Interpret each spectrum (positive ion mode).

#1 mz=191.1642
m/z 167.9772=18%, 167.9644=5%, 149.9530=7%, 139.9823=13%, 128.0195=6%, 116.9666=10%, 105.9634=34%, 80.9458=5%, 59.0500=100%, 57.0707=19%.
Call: Likely formula C10H22O3 ([M+H]+, ion C10H23O3+). Class: Organooxygen compounds. Retention time: 396 s.
Candidates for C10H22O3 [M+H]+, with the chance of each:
- 1-(1-butoxypropan-2-yloxy)propan-2-ol, CCCCOCC(C)OCC(C)O (0.21)
- 3-(3-butoxypropoxy)propan-1-ol, CCCCOCCCOCCCO (in silico) (0.05)
- 2-(2-butoxypropoxy)propan-1-ol, CCCCOC(C)COC(C)CO (0.04)
- none of these (0.70)
Peak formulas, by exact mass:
- 57.0707 C4H9+
- 59.0500 C3H7O+

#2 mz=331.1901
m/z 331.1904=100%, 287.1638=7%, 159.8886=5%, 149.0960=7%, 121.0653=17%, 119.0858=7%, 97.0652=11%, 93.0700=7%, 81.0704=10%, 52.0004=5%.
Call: Composition C20H27O4+; not identified further. Class: Steroids and steroid derivatives. Retention time: 401 s.
Candidates, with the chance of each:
- CC12CCC(=O)C=C1CCC1C2C(=O)CC2(C)C(C(=O)O)CCC12 as [M+H]+ (in silico) (0.14)
- CC12CC(OC=O)C3C(CCC4=CC(=O)CCC43C)C1CCC2=O as [M+H]+ (0.08)
- COC1=C2C(=O)CC3C4CCC(=O)C4(C)CCC3C2(C)CCC1=O as [M+H]+ (0.05)
- CC12CCC(=O)C=C1CCC1C3CCC(O)(C(=O)CO)C3CC(O)C12 as [M+H-H2O]+ (0.05)
- none of these (0.68)
Peak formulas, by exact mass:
- 81.0704 C6H9+
- 93.0700 C7H9+
- 97.0652 C6H9O+
- 119.0858 C9H11+
- 121.0653 C8H9O+
- 149.0960 C10H13O+
- 331.1904 C20H27O4+ (precursor)

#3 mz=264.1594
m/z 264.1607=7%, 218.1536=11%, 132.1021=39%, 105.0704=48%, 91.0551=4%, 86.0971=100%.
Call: Likely formula C15H21NO3 ([M+H]+, ion C15H22NO3+). Class: Carboxylic acids and derivatives. Retention time: 410 s.
Peak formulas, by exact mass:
- 86.0971 C5H12N+
- 91.0551 C7H7+
- 105.0704 C8H9+
- 132.1021 C6H14NO2+
- 264.1607 C15H22NO3+ (precursor)

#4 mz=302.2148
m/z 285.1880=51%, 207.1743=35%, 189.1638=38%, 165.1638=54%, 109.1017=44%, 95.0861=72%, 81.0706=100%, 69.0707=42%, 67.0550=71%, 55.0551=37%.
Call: Ion formula probably C16H32NO2S+. Retention time: 418 s.
Peak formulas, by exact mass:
- 55.0551 C4H7+
- 67.0550 C5H7+
- 69.0707 C5H9+
- 81.0706 C6H9+
- 95.0861 C7H11+
- 109.1017 C8H13+
- 165.1638 C12H21+
- 189.1638 C14H21+
- 207.1743 C14H23O+ (C2H9NOS lost)

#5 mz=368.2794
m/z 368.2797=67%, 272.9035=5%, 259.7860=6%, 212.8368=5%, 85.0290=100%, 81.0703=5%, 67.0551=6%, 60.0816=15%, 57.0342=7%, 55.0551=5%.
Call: Composition C21H38NO4+; not identified further. Class: Fatty Acyls. Retention time: 437 s.
Peak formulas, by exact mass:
- 55.0551 C4H7+
- 57.0342 C3H5O+
- 60.0816 C3H10N+
- 67.0551 C5H7+
- 81.0703 C6H9+
- 85.0290 C4H5O2+
- 368.2797 C21H38NO4+ (precursor)

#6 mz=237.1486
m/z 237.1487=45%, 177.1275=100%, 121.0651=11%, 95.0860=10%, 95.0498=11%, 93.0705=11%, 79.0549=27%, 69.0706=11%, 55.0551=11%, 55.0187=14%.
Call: Composition C14H21O3+; not identified further. Retention time: 463 s.
Peak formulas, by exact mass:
- 55.0187 C3H3O+
- 55.0551 C4H7+
- 69.0706 C5H9+
- 79.0549 C6H7+
- 93.0705 C7H9+
- 95.0498 C6H7O+
- 95.0860 C7H11+
- 121.0651 C8H9O+
- 177.1275 C12H17O+ (C2H4O2 lost)
- 237.1487 C14H21O3+ (precursor)

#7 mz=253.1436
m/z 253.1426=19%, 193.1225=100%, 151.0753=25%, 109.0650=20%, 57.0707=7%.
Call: Likely formula C14H20O4 ([M+H]+, ion C14H21O4+). Retention time: 475 s.
Peak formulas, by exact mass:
- 57.0707 C4H9+
- 109.0650 C7H9O+
- 151.0753 C9H11O2+
- 193.1225 C12H17O2+ (C2H4O2 lost)
- 253.1426 C14H21O4+ (precursor)

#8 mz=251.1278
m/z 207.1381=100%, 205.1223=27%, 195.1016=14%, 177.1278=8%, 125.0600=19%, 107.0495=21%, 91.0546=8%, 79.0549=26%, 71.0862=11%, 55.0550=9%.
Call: Composition C14H19O4+; not identified further. Retention time: 476 s.
Peak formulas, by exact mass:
- 55.0550 C4H7+
- 71.0862 C5H11+
- 79.0549 C6H7+
- 91.0546 C7H7+
- 107.0495 C7H7O+
- 125.0600 C7H9O2+
- 177.1278 C12H17O+ (C2H2O3 lost)
- 195.1016 C11H15O3+ (C3H4O lost)
- 205.1223 C13H17O2+ (CH2O2 lost)
- 207.1381 C13H19O2+ (CO2 lost)

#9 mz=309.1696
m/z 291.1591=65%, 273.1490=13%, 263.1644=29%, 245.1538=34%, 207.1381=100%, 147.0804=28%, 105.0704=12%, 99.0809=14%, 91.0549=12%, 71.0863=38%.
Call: Composition C17H25O5+; not identified further. Retention time: 508 s.
Peak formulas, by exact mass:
- 71.0863 C5H11+
- 91.0549 C7H7+
- 99.0809 C6H11O+
- 105.0704 C8H9+
- 147.0804 C10H11O+
- 207.1381 C13H19O2+
- 245.1538 C16H21O2+ (CH2O2 + H2O lost)
- 263.1644 C16H23O3+ (CH2O2 lost)
- 273.1490 C17H21O3+ (2 H2O lost)
- 291.1591 C17H23O4+ (H2O lost)

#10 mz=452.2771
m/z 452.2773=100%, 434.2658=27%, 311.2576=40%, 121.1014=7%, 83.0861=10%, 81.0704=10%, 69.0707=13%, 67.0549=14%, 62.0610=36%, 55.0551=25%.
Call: [M+H]+ of LPE 16:1, C21H42NO7P (rule-based lipid annotation). Retention time: 556 s.
Peak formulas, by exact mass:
- 55.0551 C4H7+
- 62.0610 C2H8NO+
- 67.0549 C5H7+
- 69.0707 C5H9+
- 81.0704 C6H9+
- 83.0861 C6H11+
- 121.1014 C9H13+
- 452.2773 C21H43NO7P+ (precursor)

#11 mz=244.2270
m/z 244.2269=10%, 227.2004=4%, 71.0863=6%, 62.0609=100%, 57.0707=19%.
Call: C14H29NO2, seen as [M+H]+. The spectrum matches N-lauroylethanolamine, CCCCCCCCCCCC(=O)NCCO (MSI level 2). The spectrum does not place double bonds or branches. Belongs to Organic nitrogen compounds / Organonitrogen compounds. Retention time: 564 s.
Peak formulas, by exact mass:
- 57.0707 C4H9+
- 62.0609 C2H8NO+
- 71.0863 C5H11+
- 244.2269 C14H30NO2+ (precursor)

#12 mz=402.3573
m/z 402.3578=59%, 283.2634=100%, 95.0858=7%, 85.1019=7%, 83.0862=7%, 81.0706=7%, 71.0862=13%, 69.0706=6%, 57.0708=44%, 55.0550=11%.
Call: Composition C23H48NO4+; not identified further. Retention time: 583 s.
Peak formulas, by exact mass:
- 55.0550 C4H7+
- 57.0708 C4H9+
- 69.0706 C5H9+
- 71.0862 C5H11+
- 81.0706 C6H9+
- 83.0862 C6H11+
- 85.1019 C6H13+
- 95.0858 C7H11+
- 283.2634 C18H35O2+
- 402.3578 C23H48NO4+ (precursor)

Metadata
Sample origin: Mus musculus
Mass spectrometer: Q Exactive
Preparation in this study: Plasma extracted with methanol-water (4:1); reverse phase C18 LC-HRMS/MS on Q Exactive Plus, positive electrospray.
Health: healthy
Treatment: antibiotics
Method: C18 positive, Q Exactive Plus
Material: blood plasma
Strain: C57Bl/6j
Extract: methanol-water (4:1)
Data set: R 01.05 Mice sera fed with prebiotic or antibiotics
Keywords: C57Bl/6, Mice, plasma
